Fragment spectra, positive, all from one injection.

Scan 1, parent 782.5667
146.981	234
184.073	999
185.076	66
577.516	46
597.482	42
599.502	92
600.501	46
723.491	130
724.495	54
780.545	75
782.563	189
The ion is C42H82NNaO8P+. Class: Glycerophospholipids. Elutes at 13.8 min.
Peak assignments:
m/z 146.981 C2H5NaO4P+
m/z 599.502 C39H67O4+ (loss of C3H15NNaO4P)
m/z 723.491 C39H73NaO8P+ (loss of C3H9N)
m/z 782.563 C42H82NNaO8P+ (precursor)

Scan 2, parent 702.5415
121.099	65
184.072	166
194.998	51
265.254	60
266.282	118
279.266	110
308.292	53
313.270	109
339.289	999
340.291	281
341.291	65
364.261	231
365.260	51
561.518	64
The ion is C39H77NO7P+. Class: Glycerophospholipids. Elutes at 13.8 min.
Peak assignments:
m/z 184.072 C5H15NO4P+
m/z 266.282 C18H36N+
m/z 279.266 C19H35O+
m/z 308.292 C20H38NO+
m/z 339.289 C21H39O3+

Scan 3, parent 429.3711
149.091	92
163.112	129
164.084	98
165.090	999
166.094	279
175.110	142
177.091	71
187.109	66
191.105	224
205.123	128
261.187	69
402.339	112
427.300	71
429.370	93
The ion is C29H49O2+. Elutes at 13.8 min.
Peak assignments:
m/z 165.090 C10H13O2+
m/z 177.091 C11H13O2+
m/z 191.105 C12H15O2+
m/z 429.370 C29H49O2+ (precursor)

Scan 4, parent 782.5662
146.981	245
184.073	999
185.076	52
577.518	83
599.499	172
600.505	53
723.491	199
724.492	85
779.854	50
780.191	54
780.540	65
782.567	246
The ion is C42H82NNaO8P+. Class: Glycerophospholipids. Elutes at 13.8 min.
Peak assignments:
m/z 146.981 C2H5NaO4P+
m/z 723.491 C39H73NaO8P+ (loss of C3H9N)
m/z 782.567 C42H82NNaO8P+ (precursor)

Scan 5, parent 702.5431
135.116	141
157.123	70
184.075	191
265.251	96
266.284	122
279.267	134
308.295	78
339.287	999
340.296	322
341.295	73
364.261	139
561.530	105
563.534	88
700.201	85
The ion is C39H77NO7P+. Class: Glycerophospholipids. Elutes at 14.0 min.
Peak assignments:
m/z 135.116 C10H15+
m/z 184.075 C12H10NO+
m/z 265.251 C18H33O+
m/z 266.284 C18H36N+
m/z 279.267 C19H35O+
m/z 308.295 C20H38NO+
m/z 339.287 C21H39O3+

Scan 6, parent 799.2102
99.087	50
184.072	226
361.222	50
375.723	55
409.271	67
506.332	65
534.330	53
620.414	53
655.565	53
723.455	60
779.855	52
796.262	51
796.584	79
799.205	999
No annotation. Elutes at 14.1 min.

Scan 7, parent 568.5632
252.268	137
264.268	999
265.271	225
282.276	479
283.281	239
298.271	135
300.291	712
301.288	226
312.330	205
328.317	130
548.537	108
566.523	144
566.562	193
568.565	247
No annotation. Elutes at 14.1 min.

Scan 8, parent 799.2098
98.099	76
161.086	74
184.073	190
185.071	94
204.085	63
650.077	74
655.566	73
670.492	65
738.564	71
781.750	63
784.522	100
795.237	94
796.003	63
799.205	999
No confident match or formula. Elutes at 14.1 min.

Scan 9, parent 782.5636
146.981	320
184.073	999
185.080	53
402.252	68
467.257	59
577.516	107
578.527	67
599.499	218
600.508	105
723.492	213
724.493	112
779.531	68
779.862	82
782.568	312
The ion is C42H82NNaO8P+. Class: Glycerophospholipids. Elutes at 14.1 min.
Peak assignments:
m/z 146.981 C2H5NaO4P+
m/z 185.080 C9H13O4+
m/z 723.492 C39H73NaO8P+ (loss of C3H9N)
m/z 782.568 C42H82NNaO8P+ (precursor)

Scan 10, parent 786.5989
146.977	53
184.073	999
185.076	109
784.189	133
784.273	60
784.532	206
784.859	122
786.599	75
The ion is C44H85NO8P+. Class: Glycerophospholipids. Elutes at 14.2 min.
Peak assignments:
m/z 184.073 C5H15NO4P+
m/z 786.599 C44H85NO8P+ (precursor)

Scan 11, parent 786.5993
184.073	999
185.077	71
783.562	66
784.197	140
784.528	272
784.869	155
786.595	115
PC 36:2, C44H84NO8P, [M+H]+; phosphatidylcholine by its class-specific fragments. Elutes at 14.2 min.
Peak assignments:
m/z 184.073 C5H15NO4P+
m/z 786.595 C44H85NO8P+ (precursor)

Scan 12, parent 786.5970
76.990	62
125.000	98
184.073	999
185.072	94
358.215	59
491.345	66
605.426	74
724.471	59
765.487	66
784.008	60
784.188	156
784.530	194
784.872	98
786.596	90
Fragments are those of a phosphatidylcholine. Mass fits PC 36:2, C44H84NO8P, as [M+H]+. Only the total of carbons and double bonds is known. Elutes at 14.3 min.
Peak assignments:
m/z 125.000 C2H6O4P+
m/z 184.073 C5H15NO4P+
m/z 358.215 C25H28NO+
m/z 491.345 C26H52O6P+
m/z 786.596 C44H85NO8P+ (precursor)

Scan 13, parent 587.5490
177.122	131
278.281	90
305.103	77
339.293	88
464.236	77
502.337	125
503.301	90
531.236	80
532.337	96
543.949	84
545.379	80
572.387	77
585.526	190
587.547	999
Unassigned. Elutes at 14.5 min.

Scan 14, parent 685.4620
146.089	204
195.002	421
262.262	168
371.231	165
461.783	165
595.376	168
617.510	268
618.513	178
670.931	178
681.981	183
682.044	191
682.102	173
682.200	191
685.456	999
Unknown. Elutes at 14.6 min.

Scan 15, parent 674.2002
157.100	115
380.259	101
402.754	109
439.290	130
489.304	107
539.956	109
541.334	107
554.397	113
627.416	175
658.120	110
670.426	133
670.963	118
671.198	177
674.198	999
Unassigned. Elutes at 14.7 min.

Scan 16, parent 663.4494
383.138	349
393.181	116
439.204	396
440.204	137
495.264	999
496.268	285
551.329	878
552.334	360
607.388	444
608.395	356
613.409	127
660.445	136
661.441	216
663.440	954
C42H63O4P, [M+H]+: Tris(2,4-di-tert-butylphenyl)phosphate or an isomer (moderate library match). CC(C)(C)c1ccc(OP(=O)(Oc2ccc(C(C)(C)C)cc2C(C)(C)C)Oc2ccc(C(C)(C)C)cc2C(C)(C)C)c(C(C)(C)C)c1. Compound class: Organic phosphoric acids and derivatives. Elutes at 14.8 min.
Peak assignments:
m/z 383.138 C22H24O4P+
m/z 439.204 C26H32O4P+
m/z 495.264 C30H40O4P+ (loss of C12H24)
m/z 551.329 C34H48O4P+ (loss of C8H16)
m/z 607.388 C38H56O4P+ (loss of C4H8)
m/z 608.395 C38H57O4P+•

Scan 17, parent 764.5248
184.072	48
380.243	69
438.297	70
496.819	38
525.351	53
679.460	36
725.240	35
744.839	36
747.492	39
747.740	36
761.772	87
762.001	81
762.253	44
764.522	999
Level 4: C43H75NO8P+. Elutes at 14.9 min.
Peak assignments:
m/z 184.072 C5H15NO4P+
m/z 380.243 C21H34NO5+
m/z 525.351 C26H54O8P+
m/z 747.492 C43H72O8P+ (loss of NH3)
m/z 764.522 C43H75NO8P+ (precursor)

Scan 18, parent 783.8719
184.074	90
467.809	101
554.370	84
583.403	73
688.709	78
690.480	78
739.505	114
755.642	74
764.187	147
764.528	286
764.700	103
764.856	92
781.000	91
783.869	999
No annotation. Elutes at 15.0 min.

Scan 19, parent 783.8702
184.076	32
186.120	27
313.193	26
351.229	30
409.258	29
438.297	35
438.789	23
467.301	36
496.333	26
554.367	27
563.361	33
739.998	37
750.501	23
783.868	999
Unassigned. Elutes at 15.2 min.

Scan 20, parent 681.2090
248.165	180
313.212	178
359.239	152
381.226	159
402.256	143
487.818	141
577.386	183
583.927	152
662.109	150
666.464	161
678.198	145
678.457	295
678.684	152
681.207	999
Not annotated. Elutes at 15.3 min.

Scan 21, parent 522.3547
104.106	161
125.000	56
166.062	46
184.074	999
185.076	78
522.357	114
LPC 18:1, C26H52NO7P, [M+H]+; lysophosphatidylcholine by its class-specific fragments. The chain is known only by its carbons and double bonds. Elutes at 16.4 min.
Peak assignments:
m/z 104.106 C5H14NO+
m/z 125.000 C2H6O4P+
m/z 166.062 C5H13NO3P+
m/z 184.074 C5H15NO4P+
m/z 522.357 C26H53NO7P+ (precursor)

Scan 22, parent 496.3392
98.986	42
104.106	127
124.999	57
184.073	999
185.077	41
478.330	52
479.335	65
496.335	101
Level 3: LPC 16:0 | C24H50NO7P | [M+H]+. Branching and the place of the chain on the backbone are not determined. Elutes at 16.4 min.
Peak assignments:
m/z 104.106 C5H14NO+
m/z 124.999 C2H6O4P+
m/z 184.073 C5H15NO4P+
m/z 478.330 C24H49NO6P+ (loss of H2O)
m/z 496.335 C24H51NO7P+ (precursor)

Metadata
Organism: Mus musculus
MS platform: maXis
Preparation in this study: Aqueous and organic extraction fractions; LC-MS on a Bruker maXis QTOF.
Sample: extract: aqueous
Project: Mouse dataset
